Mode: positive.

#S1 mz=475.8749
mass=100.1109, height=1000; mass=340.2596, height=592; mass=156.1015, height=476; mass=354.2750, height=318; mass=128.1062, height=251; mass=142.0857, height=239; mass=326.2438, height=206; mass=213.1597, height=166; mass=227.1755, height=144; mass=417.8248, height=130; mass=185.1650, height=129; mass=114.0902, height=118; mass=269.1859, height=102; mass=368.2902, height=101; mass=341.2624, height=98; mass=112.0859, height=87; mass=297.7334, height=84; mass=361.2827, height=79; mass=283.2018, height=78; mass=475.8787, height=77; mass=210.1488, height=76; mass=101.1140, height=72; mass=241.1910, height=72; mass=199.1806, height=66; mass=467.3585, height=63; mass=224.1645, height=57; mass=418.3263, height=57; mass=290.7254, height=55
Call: Unassigned. Eluted at 419 s.

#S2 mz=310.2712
mass=95.0839, height=1000 (C7H11+); mass=250.2524, height=907 (C17H32N+ loss of C2H4O2); mass=109.1003, height=335 (C8H13+); mass=107.0842, height=284 (C8H11+); mass=292.2637, height=263 (C19H34NO+ loss of H2O); mass=121.0993, height=200 (C9H13+); mass=123.1159, height=173 (C9H15+); mass=100.1106, height=135 (C6H14N+); mass=137.1310, height=114 (C10H17+); mass=96.0866, height=112; mass=252.2673, height=105 (C17H34N+ loss of C2H2O2); mass=140.1445, height=101; mass=251.2542, height=101; mass=180.0815, height=82; mass=295.1945, height=80; mass=135.1158, height=76 (C10H15+); mass=151.1469, height=70 (C11H19+); mass=136.9724, height=67; mass=183.0751, height=65; mass=294.3189, height=65; mass=136.9393, height=61; mass=169.9898, height=61; mass=293.2630, height=61; mass=111.0555, height=59; mass=143.0482, height=59; mass=193.9879, height=59; mass=97.1002, height=57 (C7H13+); mass=98.0964, height=57 (C6H12N+)
Call: Tentative composition C19H36NO2+. Eluted at 647 s.

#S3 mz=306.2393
mass=246.2227, height=1000 (C17H28N+ loss of C2H4O2); mass=105.0690, height=242 (C8H9+); mass=117.0688, height=190 (C9H9+); mass=288.2332, height=141 (C19H30NO+ loss of H2O); mass=247.2299, height=126; mass=131.0849, height=116 (C10H11+); mass=145.0989, height=64 (C11H13+); mass=132.0882, height=62; mass=294.2773, height=62; mass=95.0833, height=50 (C7H11+); mass=246.2573, height=45; mass=248.2025, height=44; mass=97.0986, height=41; mass=244.0800, height=41; mass=107.0842, height=38; mass=131.1127, height=38; mass=227.1796, height=37; mass=164.1393, height=36; mass=248.2237, height=35; mass=290.2572, height=35; mass=204.1722, height=33; mass=285.1378, height=33; mass=262.2193, height=32; mass=128.1040, height=31; mass=229.0855, height=31; mass=106.0724, height=29; mass=134.9547, height=29; mass=289.2471, height=29
Call: The ion is C19H32NO2+. Eluted at 588 s.

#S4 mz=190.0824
mass=120.0798, height=1000 (C8H10N+ loss of CHF3); mass=103.0529, height=380 (C8H7+ loss of CH4F3N); mass=121.0825, height=115; mass=104.0563, height=33; mass=163.0878, height=29; mass=105.0434, height=26; mass=107.0484, height=21
Call: Level 4: C9H10F3N | [M+H]+. Eluted at 273 s.

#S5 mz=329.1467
mass=114.0903, height=1000 (C6H12NO+); mass=165.1022, height=568 (C9H13N2O+); mass=267.1487, height=542 (C17H19N2O+ loss of CH2O3); mass=244.2132, height=454; mass=329.1496, height=437 (C18H21N2O4+ (precursor)); mass=95.0587, height=432 (C5H7N2+); mass=311.1396, height=430 (C18H19N2O3+ loss of H2O); mass=112.0859, height=385; mass=142.0855, height=377 (C7H12NO2+); mass=170.0969, height=333 (C12H12N+); mass=138.1020, height=292; mass=188.0718, height=202; mass=198.0917, height=191 (C13H12NO+); mass=138.0650, height=186; mass=283.1429, height=172 (C17H19N2O2+ loss of CH2O2); mass=100.1106, height=167 (C6H14N+); mass=146.0596, height=164 (C9H8NO+); mass=137.0225, height=143 (C7H5O3+); mass=265.1333, height=139 (C17H17N2O+ loss of CH2O2 + H2O); mass=139.0859, height=137 (C7H11N2O+); mass=223.0887, height=130; mass=166.1080, height=130; mass=238.1206, height=121 (C16H16NO+ loss of C2H5NO3); mass=227.1862, height=120; mass=235.1229, height=119 (C16H15N2+ loss of C2H6O4); mass=252.1264, height=117; mass=268.1520, height=99; mass=156.1001, height=98 (C8H14NO2+)
Call: Tentative composition C18H21N2O4+. Eluted at 297 s.
Possible structures for C18H20N2O4 [M+H]+ (probability): O=C(O)c1ccc(-c2ccc(OCCN3CCOCC3)cc2)cn1 (in silico) 8% | CC1CC(Nc2ccc(NC3=CC(=O)OC(C)C3)cc2)=CC(=O)O1 7% | none of these 85%

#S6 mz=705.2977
mass=159.0916, height=1000 (C10H11N2+); mass=388.1654, height=499; mass=301.1185, height=421; mass=318.1451, height=399; mass=133.0851, height=334; mass=360.1706, height=269; mass=333.1438, height=232; mass=132.0647, height=231; mass=130.0643, height=181 (C9H8N+); mass=102.0660, height=169; mass=705.3004, height=154 (C39H41N6O7+ (precursor)); mass=124.0800, height=149; mass=574.2449, height=147; mass=273.1233, height=133; mass=177.1123, height=130; mass=389.1686, height=126; mass=160.0948, height=103; mass=202.0862, height=98 (C12H12NO2+); mass=170.0604, height=98 (C11H8NO+); mass=546.2489, height=98; mass=146.0935, height=98; mass=225.1024, height=97 (C14H13N2O+); mass=373.1656, height=95; mass=677.3083, height=89; mass=144.0776, height=87; mass=302.1207, height=87; mass=345.1708, height=85; mass=166.0901, height=76
Call: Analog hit: xeneprotide A | CC1OC(=O)C2CCCN2C(=O)C(Cc2c[nH]c3ccccc23)NC(=O)C(Cc2c[nH]c3ccccc23)NC(=O)C1NC(=O)Cc1ccccc1 | [M+H]+ | delta +15.9949 | +O. Formula C39H40N6O7, [M+H]+. Suggests an extra oxygen (hydroxylated or oxidized form). The scaffold is a hypothesis. Eluted at 492 s.

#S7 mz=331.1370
mass=95.0590, height=1000 (C5H7N2+); mass=138.1018, height=740 (C7H12N3+); mass=112.0859, height=547 (C5H10N3+); mass=137.0227, height=489 (C7H5O3+); mass=138.0657, height=367 (C6H8N3O+); mass=287.1137, height=151 (C14H15N4O3+ loss of C2H4O); mass=331.1405, height=120 (C16H19N4O4+ (precursor)); mass=195.1240, height=118 (C9H15N4O+); mass=193.0610, height=101 (C9H9N2O3+); mass=192.0655, height=99 (C10H10NO3+); mass=96.0620, height=71; mass=219.0772, height=57; mass=139.1048, height=56; mass=122.0704, height=49 (C6H8N3+); mass=100.1109, height=48 (C6H14N+); mass=313.1292, height=43 (C16H17N4O3+ loss of H2O); mass=220.0604, height=43 (C11H10NO4+); mass=138.0258, height=41; mass=139.0688, height=33; mass=128.1062, height=32; mass=152.0814, height=31; mass=167.1286, height=29; mass=288.1180, height=25; mass=114.0906, height=24; mass=113.0885, height=23; mass=244.2128, height=21
Call: Likely formula C16H18N4O4 ([M+H]+, ion C16H19N4O4+). Eluted at 291 s.
Possible structures for C16H18N4O4 [M+H]+ (probability): CC1OC(c2cccc(O)c2O)=NC1C(=O)NCCc1cnc[nH]1 15% | none of these 85%

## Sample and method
Organism or sample type: Photorhabdus or Xenorhabdus
Acquired on: impact
Preparation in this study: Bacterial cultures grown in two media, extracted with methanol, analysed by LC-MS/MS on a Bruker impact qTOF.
Material: bacterial culture extract
Method: Bruker impact qTOF LC-MS/MS
Extract: methanol
Title: PhotoXeno Thai screen
MassIVE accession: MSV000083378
